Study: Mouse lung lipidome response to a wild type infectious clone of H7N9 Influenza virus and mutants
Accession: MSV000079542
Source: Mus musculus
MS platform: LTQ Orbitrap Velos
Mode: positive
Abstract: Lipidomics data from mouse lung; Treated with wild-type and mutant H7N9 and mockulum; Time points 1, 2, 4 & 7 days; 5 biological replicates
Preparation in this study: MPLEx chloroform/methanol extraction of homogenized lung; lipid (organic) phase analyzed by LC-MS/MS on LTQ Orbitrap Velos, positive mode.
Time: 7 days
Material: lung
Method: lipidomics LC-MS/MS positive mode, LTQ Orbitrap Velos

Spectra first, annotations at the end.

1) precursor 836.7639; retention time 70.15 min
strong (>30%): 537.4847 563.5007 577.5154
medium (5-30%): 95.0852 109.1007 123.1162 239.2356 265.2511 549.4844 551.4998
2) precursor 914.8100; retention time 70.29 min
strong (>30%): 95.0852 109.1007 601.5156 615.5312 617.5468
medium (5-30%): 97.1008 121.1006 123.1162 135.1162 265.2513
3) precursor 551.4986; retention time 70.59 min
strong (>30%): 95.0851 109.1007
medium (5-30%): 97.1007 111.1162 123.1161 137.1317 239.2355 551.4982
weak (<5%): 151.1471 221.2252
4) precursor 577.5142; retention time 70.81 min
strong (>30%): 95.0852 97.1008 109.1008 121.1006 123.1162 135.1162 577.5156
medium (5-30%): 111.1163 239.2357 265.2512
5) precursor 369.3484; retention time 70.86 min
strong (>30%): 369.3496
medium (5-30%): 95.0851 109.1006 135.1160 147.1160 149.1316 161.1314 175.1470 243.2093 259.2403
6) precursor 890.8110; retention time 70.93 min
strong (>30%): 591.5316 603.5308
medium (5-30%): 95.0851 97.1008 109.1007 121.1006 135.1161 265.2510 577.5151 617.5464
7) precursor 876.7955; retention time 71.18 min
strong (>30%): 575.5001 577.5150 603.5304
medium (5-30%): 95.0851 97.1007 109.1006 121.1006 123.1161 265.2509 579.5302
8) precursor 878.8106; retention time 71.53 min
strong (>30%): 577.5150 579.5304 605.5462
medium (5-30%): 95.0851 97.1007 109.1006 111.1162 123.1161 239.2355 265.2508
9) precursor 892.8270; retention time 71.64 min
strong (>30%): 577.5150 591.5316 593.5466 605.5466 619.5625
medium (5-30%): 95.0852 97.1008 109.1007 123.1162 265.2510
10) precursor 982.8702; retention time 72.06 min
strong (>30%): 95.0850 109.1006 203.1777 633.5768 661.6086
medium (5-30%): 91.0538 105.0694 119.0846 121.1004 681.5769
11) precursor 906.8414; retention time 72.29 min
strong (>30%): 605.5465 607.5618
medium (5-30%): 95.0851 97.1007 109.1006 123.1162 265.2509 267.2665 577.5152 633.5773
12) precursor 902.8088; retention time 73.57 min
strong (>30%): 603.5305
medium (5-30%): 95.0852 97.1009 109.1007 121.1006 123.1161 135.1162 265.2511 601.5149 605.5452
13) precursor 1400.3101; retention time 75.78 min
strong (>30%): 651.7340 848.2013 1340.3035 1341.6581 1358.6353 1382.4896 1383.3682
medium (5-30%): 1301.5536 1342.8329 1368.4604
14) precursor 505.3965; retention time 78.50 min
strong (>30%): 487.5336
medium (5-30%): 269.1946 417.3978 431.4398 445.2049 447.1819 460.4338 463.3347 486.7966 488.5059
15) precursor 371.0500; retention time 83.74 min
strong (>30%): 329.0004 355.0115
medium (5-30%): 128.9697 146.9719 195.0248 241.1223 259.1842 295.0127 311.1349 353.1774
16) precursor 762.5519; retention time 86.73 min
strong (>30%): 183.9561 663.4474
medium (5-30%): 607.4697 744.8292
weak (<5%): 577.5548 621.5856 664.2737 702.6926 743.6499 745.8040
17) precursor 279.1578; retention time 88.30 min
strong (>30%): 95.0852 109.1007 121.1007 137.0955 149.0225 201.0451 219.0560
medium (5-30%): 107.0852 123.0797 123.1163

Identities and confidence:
1 (836.7639): triacylglycerol; TG 49:1; C52H98O6; [M+NH4]+.
Peak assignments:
- 95.0852 = C7H11+
- 109.1007 = C8H13+
- 123.1162 = C9H15+
- 239.2356 = C16H31O+
- 265.2511 = C18H33O+
- 537.4847 = C34H65O4+
- 549.4844 = C35H65O4+
- 551.4998 = C35H67O4+
- 563.5007 = C36H67O4+
- 577.5154 = C37H69O4+
2 (914.8100): Lipid: TG 55:4 (C58H104O6, [M+NH4]+).
Peak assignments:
- 95.0852 = C7H11+
- 97.1008 = C7H13+
- 109.1007 = C8H13+
- 121.1006 = C9H13+
- 123.1162 = C9H15+
- 135.1162 = C10H15+
- 265.2513 = C18H33O+
- 601.5156 = C39H69O4+
- 615.5312 = C40H71O4+
- 617.5468 = C40H73O4+
3 (551.4986): Composition C35H67O4+; not identified further. Likely class: Glycerolipids.
Peak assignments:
- 95.0851 = C7H11+
- 97.1007 = C7H13+
- 109.1007 = C8H13+
- 111.1162 = C8H15+
- 123.1161 = C9H15+
- 137.1317 = C10H17+
- 239.2355 = C16H31O+
- 551.4982 = C35H67O4+ precursor
4 (577.5142): Composition C37H69O4+; not identified further. Likely class: Glycerolipids.
Peak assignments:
- 95.0852 = C7H11+
- 97.1008 = C7H13+
- 109.1008 = C8H13+
- 111.1163 = C8H15+
- 121.1006 = C9H13+
- 123.1162 = C9H15+
- 135.1162 = C10H15+
- 239.2357 = C16H31O+
- 265.2512 = C18H33O+
- 577.5156 = C37H69O4+ precursor
5 (369.3484): Composition C27H45+; not identified further. Likely class: Steroids and steroid derivatives.
Peak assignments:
- 95.0851 = C7H11+
- 109.1006 = C8H13+
- 135.1160 = C10H15+
- 147.1160 = C11H15+
- 149.1316 = C11H17+
- 161.1314 = C12H17+
- 175.1470 = C13H19+
- 243.2093 = C18H27+
- 259.2403 = C19H31+
- 369.3496 = C27H45+ precursor
6 (890.8110): Lipid: TG 53:2 (C56H104O6, [M+NH4]+).
Peak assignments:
- 95.0851 = C7H11+
- 97.1008 = C7H13+
- 109.1007 = C8H13+
- 121.1006 = C9H13+
- 135.1161 = C10H15+
- 265.2510 = C18H33O+
- 577.5151 = C37H69O4+
- 591.5316 = C38H71O4+
- 603.5308 = C39H71O4+
- 617.5464 = C40H73O4+
7 (876.7955): Level 3: TG 52:2 | C55H102O6 | [M+NH4]+.
Peak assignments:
- 95.0851 = C7H11+
- 97.1007 = C7H13+
- 109.1006 = C8H13+
- 121.1006 = C9H13+
- 123.1161 = C9H15+
- 265.2509 = C18H33O+
- 575.5001 = C37H67O4+
- 577.5150 = C37H69O4+
- 579.5302 = C37H71O4+
- 603.5304 = C39H71O4+
8 (878.8106): Lipid: TG 52:1 (C55H104O6, [M+NH4]+).
Peak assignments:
- 95.0851 = C7H11+
- 97.1007 = C7H13+
- 109.1006 = C8H13+
- 111.1162 = C8H15+
- 123.1161 = C9H15+
- 239.2355 = C16H31O+
- 265.2508 = C18H33O+
- 577.5150 = C37H69O4+
- 579.5304 = C37H71O4+
- 605.5462 = C39H73O4+
9 (892.8270): [M+NH4]+ of TG 53:1, C56H106O6 (rule-based lipid annotation).
Peak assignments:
- 95.0852 = C7H11+
- 97.1008 = C7H13+
- 109.1007 = C8H13+
- 123.1162 = C9H15+
- 265.2510 = C18H33O+
- 577.5150 = C37H69O4+
- 591.5316 = C38H71O4+
- 593.5466 = C38H73O4+
- 605.5466 = C39H73O4+
- 619.5625 = C40H75O4+
10 (982.8702): Level 3: TG 60:5 | C63H112O6 | [M+NH4]+.
Peak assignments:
- 91.0538 = C7H7+
- 95.0850 = C7H11+
- 105.0694 = C8H9+
- 109.1006 = C8H13+
- 119.0846 = C9H11+
- 121.1004 = C9H13+
- 203.1777 = C15H23+
- 633.5768 = C41H77O4+
- 661.6086 = C43H81O4+
- 681.5769 = C45H77O4+
11 (906.8414): Lipid: TG 54:1 (C57H108O6, [M+NH4]+).
Peak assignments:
- 95.0851 = C7H11+
- 97.1007 = C7H13+
- 109.1006 = C8H13+
- 123.1162 = C9H15+
- 265.2509 = C18H33O+
- 267.2665 = C18H35O+
- 577.5152 = C37H69O4+
- 605.5465 = C39H73O4+
- 607.5618 = C39H75O4+
- 633.5773 = C41H77O4+
12 (902.8088): Level 3: TG 54:3 | C57H104O6 | [M+NH4]+.
Peak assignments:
- 95.0852 = C7H11+
- 97.1009 = C7H13+
- 109.1007 = C8H13+
- 121.1006 = C9H13+
- 123.1161 = C9H15+
- 135.1162 = C10H15+
- 265.2511 = C18H33O+
- 601.5149 = C39H69O4+
- 603.5305 = C39H71O4+
- 605.5452 = C39H73O4+
13 (1400.3101): No annotation.
14 (505.3965): No confident match or formula.
15 (371.0500): Unknown.
16 (762.5519): No annotation.
17 (279.1578): Composition C16H23O4+; not identified further. Likely class: Benzene and substituted derivatives.
Peak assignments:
- 95.0852 = C7H11+
- 107.0852 = C8H11+
- 109.1007 = C8H13+
- 121.1007 = C9H13+
- 123.0797 = C8H11O+
- 123.1163 = C9H15+
- 137.0955 = C9H13O+
- 149.0225 = C8H5O3+
Ranked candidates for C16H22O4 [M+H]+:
- Dibutyl phthalate, CCCCOC(=O)c1ccccc1C(=O)OCCCC 12%
- something else 88%
